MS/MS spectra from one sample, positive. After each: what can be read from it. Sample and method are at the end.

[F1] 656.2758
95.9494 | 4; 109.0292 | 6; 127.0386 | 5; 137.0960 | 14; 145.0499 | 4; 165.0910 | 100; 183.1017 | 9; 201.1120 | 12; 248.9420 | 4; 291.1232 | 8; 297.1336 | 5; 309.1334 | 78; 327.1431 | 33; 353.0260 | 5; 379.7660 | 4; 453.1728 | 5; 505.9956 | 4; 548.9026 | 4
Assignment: C27H46NO17+; most likely C27H42O17 as [M+NH4]+. No structure assigned. Elutes at 4.3 min.
Peak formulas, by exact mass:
  109.0292: C6H5O2+
  127.0386: C6H7O3+
  137.0960: C9H13O+
  145.0499: C6H9O4+
  165.0910: C10H13O2+
  183.1017: C10H15O3+
  201.1120: C10H17O4+
  291.1232: C16H19O5+
  297.1336: C15H21O6+
  309.1334: C16H21O6+
  327.1431: C16H23O7+

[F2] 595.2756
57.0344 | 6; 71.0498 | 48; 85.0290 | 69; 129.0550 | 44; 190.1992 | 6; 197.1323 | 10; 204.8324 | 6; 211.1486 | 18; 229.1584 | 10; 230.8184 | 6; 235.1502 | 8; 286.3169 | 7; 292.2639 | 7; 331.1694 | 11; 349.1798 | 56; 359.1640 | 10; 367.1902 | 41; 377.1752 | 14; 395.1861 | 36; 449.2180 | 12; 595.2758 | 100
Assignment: C30H43O12+; most likely C30H42O12 as [M+H]+. No structure assigned. Likely class: Steroids and steroid derivatives. Elutes at 3.6 min.
Peak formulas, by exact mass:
  57.0344: C3H5O+
  71.0498: C4H7O+
  85.0290: C4H5O2+
  129.0550: C6H9O3+
  197.1323: C15H17+
  211.1486: C16H19+
  229.1584: C16H21O+
  367.1902: C23H27O4+
  449.2180: C24H33O8+
  595.2758: C30H43O12+ precursor

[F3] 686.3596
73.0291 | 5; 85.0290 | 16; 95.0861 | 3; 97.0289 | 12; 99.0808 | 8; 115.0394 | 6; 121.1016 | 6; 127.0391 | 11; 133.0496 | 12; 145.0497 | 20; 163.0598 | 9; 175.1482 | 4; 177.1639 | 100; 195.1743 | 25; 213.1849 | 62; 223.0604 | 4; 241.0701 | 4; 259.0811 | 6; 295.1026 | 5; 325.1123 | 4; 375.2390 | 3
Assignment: C30H56NO16+; most likely C30H52O16 as [M+NH4]+. No structure assigned. Likely class: Prenol lipids. Elutes at 3.8 min.
Peak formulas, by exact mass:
  73.0291: C3H5O2+
  85.0290: C4H5O2+
  97.0289: C5H5O2+
  99.0808: C6H11O+
  115.0394: C5H7O3+
  121.1016: C9H13+
  127.0391: C6H7O3+
  133.0496: C5H9O4+
  145.0497: C6H9O4+
  163.0598: C6H11O5+
  177.1639: C13H21+
  195.1743: C13H23O+
  213.1849: C13H25O2+
  241.0701: C11H13O6+
  259.0811: C11H15O7+
  295.1026: C11H19O9+

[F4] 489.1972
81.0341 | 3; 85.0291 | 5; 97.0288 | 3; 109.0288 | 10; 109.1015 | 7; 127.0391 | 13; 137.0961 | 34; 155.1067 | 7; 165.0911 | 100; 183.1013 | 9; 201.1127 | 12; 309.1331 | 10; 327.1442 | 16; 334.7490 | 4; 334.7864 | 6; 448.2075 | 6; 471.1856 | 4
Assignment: Ion formula C22H33O12+; adduct and structure open. Elutes at 4.2 min.
Peak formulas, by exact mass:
  85.0291: C4H5O2+
  109.0288: C6H5O2+
  109.1015: C8H13+
  127.0391: C6H7O3+
  137.0961: C9H13O+
  155.1067: C9H15O2+
  165.0911: C10H13O2+
  183.1013: C10H15O3+
  201.1127: C10H17O4+
  309.1331: C16H21O6+
  327.1442: C16H23O7+

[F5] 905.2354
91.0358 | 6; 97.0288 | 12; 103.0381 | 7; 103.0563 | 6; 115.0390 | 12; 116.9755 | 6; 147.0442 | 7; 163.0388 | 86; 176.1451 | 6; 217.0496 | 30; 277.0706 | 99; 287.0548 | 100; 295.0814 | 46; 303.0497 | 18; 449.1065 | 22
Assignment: Ion formula C41H45O23+; adduct and structure open. Likely class: Flavonoids. Elutes at 3.6 min.
Peak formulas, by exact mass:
  97.0288: C5H5O2+
  103.0381: C4H7O3+
  115.0390: C5H7O3+
  147.0442: C9H7O2+
  163.0388: C9H7O3+
  217.0496: C12H9O4+
  277.0706: C14H13O6+
  287.0548: C15H11O6+
  295.0814: C14H15O7+
  303.0497: C15H11O7+
  449.1065: C21H21O11+

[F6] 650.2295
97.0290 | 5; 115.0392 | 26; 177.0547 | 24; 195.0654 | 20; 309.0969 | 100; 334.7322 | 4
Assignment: C27H40NO17+; most likely C27H36O17 as [M+NH4]+. No structure assigned. Elutes at 3.6 min.
Peak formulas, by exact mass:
  97.0290: C5H5O2+
  115.0392: C5H7O3+
  177.0547: C10H9O3+
  195.0654: C10H11O4+
  309.0969: C15H17O7+

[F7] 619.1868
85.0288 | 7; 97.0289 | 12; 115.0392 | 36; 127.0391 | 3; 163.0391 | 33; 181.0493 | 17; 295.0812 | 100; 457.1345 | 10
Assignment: Ion formula C26H35O17+; adduct and structure open. Elutes at 3.4 min.
Peak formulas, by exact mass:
  85.0288: C4H5O2+
  97.0289: C5H5O2+
  115.0392: C5H7O3+
  163.0391: C9H7O3+
  181.0493: C9H9O4+
  295.0812: C14H15O7+
  457.1345: C20H25O12+

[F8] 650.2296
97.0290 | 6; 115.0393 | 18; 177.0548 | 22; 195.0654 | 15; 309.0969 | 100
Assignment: C27H40NO17+; most likely C27H36O17 as [M+NH4]+. No structure assigned. Elutes at 4.0 min.
Peak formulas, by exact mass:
  97.0290: C5H5O2+
  115.0393: C5H7O3+
  177.0548: C10H9O3+
  195.0654: C10H11O4+
  309.0969: C15H17O7+

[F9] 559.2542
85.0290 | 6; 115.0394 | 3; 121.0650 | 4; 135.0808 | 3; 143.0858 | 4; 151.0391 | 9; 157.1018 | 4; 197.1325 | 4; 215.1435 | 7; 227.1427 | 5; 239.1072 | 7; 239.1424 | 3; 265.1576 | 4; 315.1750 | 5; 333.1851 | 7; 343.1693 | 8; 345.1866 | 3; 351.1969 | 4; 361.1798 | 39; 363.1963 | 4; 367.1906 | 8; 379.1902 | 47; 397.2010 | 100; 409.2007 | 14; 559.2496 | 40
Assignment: Ion formula C30H39O10+; adduct and structure open. Elutes at 4.2 min.
Peak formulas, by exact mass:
  85.0290: C4H5O2+
  121.0650: C8H9O+
  143.0858: C11H11+
  151.0391: C8H7O3+
  157.1018: C12H13+
  197.1325: C15H17+
  215.1435: C15H19O+
  227.1427: C16H19O+
  239.1072: C16H15O2+
  265.1576: C19H21O+
  315.1750: C23H23O+
  333.1851: C23H25O2+
  361.1798: C24H25O3+
  363.1963: C24H27O3+
  367.1906: C23H27O4+
  379.1902: C24H27O4+
  397.2010: C24H29O5+
  409.2007: C25H29O5+
  559.2496: C30H39O10+ precursor

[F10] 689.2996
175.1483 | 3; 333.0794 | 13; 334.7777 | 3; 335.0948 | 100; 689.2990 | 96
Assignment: C30H50NaO16+; most likely C30H50O16 as [M+Na]+. No structure assigned. Elutes at 3.7 min.
Peak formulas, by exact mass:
  333.0794: C11H18NaO10+
  335.0948: C11H20NaO10+
  689.2990: C30H50NaO16+ precursor

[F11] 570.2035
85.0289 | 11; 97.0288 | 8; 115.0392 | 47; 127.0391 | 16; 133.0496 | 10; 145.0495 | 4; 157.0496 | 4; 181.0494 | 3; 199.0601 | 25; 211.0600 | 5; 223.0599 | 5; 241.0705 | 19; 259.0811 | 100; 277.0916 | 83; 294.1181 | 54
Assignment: Ion formula C22H36NO16+; adduct and structure open. Elutes at 2.3 min.
Peak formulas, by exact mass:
  85.0289: C4H5O2+
  97.0288: C5H5O2+
  115.0392: C5H7O3+
  127.0391: C6H7O3+
  133.0496: C5H9O4+
  157.0496: C7H9O4+
  199.0601: C9H11O5+
  211.0600: C10H11O5+
  223.0599: C11H11O5+
  241.0705: C11H13O6+
  259.0811: C11H15O7+
  277.0916: C11H17O8+
  294.1181: C11H20NO8+

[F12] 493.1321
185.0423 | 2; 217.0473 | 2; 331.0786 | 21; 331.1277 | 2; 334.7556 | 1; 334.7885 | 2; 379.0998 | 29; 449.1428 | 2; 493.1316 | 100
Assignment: C21H26NaO12+; most likely C21H26O12 as [M+Na]+. No structure assigned. Elutes at 4.3 min.
Peak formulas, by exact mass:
  185.0423: C6H10NaO5+
  217.0473: C10H10NaO4+
  331.0786: C15H16NaO7+
  379.0998: C16H20NaO9+
  449.1428: C20H26NaO10+ (loss of CO2)
  493.1316: C21H26NaO12+ precursor

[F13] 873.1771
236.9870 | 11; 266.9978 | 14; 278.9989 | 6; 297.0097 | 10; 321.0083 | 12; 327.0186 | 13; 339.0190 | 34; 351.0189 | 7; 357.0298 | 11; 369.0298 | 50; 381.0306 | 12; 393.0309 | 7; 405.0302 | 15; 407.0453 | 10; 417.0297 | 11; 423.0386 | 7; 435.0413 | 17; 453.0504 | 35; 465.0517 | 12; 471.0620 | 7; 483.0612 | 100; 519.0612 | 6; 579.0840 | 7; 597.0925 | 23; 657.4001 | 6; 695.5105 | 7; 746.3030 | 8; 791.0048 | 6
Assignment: Not annotated. Elutes at 2.3 min.

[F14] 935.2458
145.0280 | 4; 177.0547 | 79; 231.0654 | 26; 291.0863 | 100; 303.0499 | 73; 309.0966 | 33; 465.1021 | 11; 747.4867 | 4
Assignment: C42H47O24+; most likely C42H46O24 as [M+H]+. No structure assigned. Likely class: Flavonoids. Elutes at 3.7 min.
Peak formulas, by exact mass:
  177.0547: C10H9O3+
  231.0654: C13H11O4+
  291.0863: C15H15O6+
  303.0499: C15H11O7+
  309.0966: C15H17O7+
  465.1021: C21H21O12+

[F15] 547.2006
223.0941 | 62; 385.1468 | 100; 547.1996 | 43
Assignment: C22H36NaO14+; most likely C22H36O14 as [M+Na]+. No structure assigned. Elutes at 4.0 min.
Peak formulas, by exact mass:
  223.0941: C10H16NaO4+
  385.1468: C16H26NaO9+
  547.1996: C22H36NaO14+ precursor

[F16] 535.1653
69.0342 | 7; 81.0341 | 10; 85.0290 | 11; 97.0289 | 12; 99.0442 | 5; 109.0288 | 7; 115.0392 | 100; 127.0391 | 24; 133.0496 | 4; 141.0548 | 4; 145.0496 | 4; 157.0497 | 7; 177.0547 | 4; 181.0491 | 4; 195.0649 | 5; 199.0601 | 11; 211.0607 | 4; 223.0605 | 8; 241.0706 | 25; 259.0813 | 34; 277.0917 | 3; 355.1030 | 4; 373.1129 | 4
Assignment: Best ion formula, uncertain: C22H31O15+. This ion alone may not settle the call. Elutes at 2.3 min.
Peak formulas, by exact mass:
  69.0342: C4H5O+
  81.0341: C5H5O+
  85.0290: C4H5O2+
  97.0289: C5H5O2+
  99.0442: C5H7O2+
  109.0288: C6H5O2+
  115.0392: C5H7O3+
  127.0391: C6H7O3+
  145.0496: C6H9O4+
  157.0497: C7H9O4+
  195.0649: C10H11O4+
  199.0601: C9H11O5+
  211.0607: C10H11O5+
  223.0605: C11H11O5+
  241.0706: C11H13O6+
  259.0813: C11H15O7+

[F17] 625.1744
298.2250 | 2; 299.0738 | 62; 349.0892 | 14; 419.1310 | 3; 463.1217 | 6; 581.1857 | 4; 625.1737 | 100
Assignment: C26H34NaO16+; most likely C26H34O16 as [M+Na]+. No structure assigned. Elutes at 3.9 min.
Peak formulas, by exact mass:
  299.0738: C11H16NaO8+
  349.0892: C15H18NaO8+
  419.1310: C19H24NaO9+
  463.1217: C20H24NaO11+
  581.1857: C25H34NaO14+ (loss of CO2)
  625.1737: C26H34NaO16+ precursor

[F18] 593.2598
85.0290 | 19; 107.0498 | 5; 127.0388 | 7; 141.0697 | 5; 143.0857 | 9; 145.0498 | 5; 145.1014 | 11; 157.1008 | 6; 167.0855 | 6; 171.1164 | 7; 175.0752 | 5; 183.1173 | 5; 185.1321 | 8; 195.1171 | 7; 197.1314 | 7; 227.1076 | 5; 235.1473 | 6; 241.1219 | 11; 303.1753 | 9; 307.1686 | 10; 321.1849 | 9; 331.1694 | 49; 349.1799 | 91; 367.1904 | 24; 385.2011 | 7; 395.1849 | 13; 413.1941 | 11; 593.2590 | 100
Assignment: C30H41O12+; most likely C30H40O12 as [M+H]+. No structure assigned. Likely class: Steroids and steroid derivatives. Elutes at 4.3 min.
Structure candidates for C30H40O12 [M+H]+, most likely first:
  10% CC12CCC3C(CCC4(OC5OC(CO)C(O)C(O)C5O)C=CCCC34O)C1(O)CC(OC=O)C2c1ccc(=O)oc1
  90% none of these
Peak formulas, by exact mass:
  85.0290: C4H5O2+
  107.0498: C7H7O+
  127.0388: C6H7O3+
  141.0697: C11H9+
  143.0857: C11H11+
  145.0498: C6H9O4+
  145.1014: C11H13+
  157.1008: C12H13+
  167.0855: C13H11+
  171.1164: C13H15+
  175.0752: C11H11O2+
  183.1173: C14H15+
  185.1321: C14H17+
  195.1171: C15H15+
  227.1076: C15H15O2+
  235.1473: C18H19+
  241.1219: C16H17O2+
  303.1753: C22H23O+
  307.1686: C21H23O2+
  321.1849: C22H25O2+
  349.1799: C23H25O3+
  367.1904: C23H27O4+
  385.2011: C23H29O5+
  395.1849: C24H27O5+
  413.1941: C24H29O6+
  593.2590: C30H41O12+ precursor

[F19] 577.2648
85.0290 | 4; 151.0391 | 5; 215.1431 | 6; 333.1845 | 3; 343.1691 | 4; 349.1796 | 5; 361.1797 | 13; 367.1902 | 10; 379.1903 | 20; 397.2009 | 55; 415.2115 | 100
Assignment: C30H41O11+; most likely C30H40O11 as [M+H]+. No structure assigned. Likely class: Steroids and steroid derivatives. Elutes at 4.1 min.
Peak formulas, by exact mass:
  151.0391: C8H7O3+
  215.1431: C15H19O+
  349.1796: C23H25O3+
  367.1902: C23H27O4+
  379.1903: C24H27O4+
  397.2009: C24H29O5+
  415.2115: C24H31O6+

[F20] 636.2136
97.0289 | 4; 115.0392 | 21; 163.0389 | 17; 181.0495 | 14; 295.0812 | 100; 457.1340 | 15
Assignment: C26H38NO17+; most likely C26H34O17 as [M+NH4]+. No structure assigned. Elutes at 3.4 min.
Peak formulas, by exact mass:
  97.0289: C5H5O2+
  115.0392: C5H7O3+
  163.0389: C9H7O3+
  181.0495: C9H9O4+
  295.0812: C14H15O7+
  457.1340: C20H25O12+

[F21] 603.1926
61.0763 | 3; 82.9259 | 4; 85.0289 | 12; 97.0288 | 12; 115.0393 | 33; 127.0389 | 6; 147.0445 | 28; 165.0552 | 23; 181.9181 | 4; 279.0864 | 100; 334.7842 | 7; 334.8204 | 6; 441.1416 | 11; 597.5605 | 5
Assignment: Best ion formula, uncertain: C26H35O16+. Elutes at 3.5 min.
Peak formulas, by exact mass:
  85.0289: C4H5O2+
  97.0288: C5H5O2+
  115.0393: C5H7O3+
  127.0389: C6H7O3+
  147.0445: C9H7O2+
  165.0552: C9H9O3+
  279.0864: C14H15O6+
  441.1416: C20H25O11+

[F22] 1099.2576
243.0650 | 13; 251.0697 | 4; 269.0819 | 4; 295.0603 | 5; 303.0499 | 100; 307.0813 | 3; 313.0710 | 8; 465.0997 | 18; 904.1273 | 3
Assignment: Not annotated. Elutes at 4.0 min.

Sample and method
Species: Gaultheria procumbens
Acquired on: Orbitrap Fusion
Setting: botanical garden, adult live plants
Material: leaf
Dataset: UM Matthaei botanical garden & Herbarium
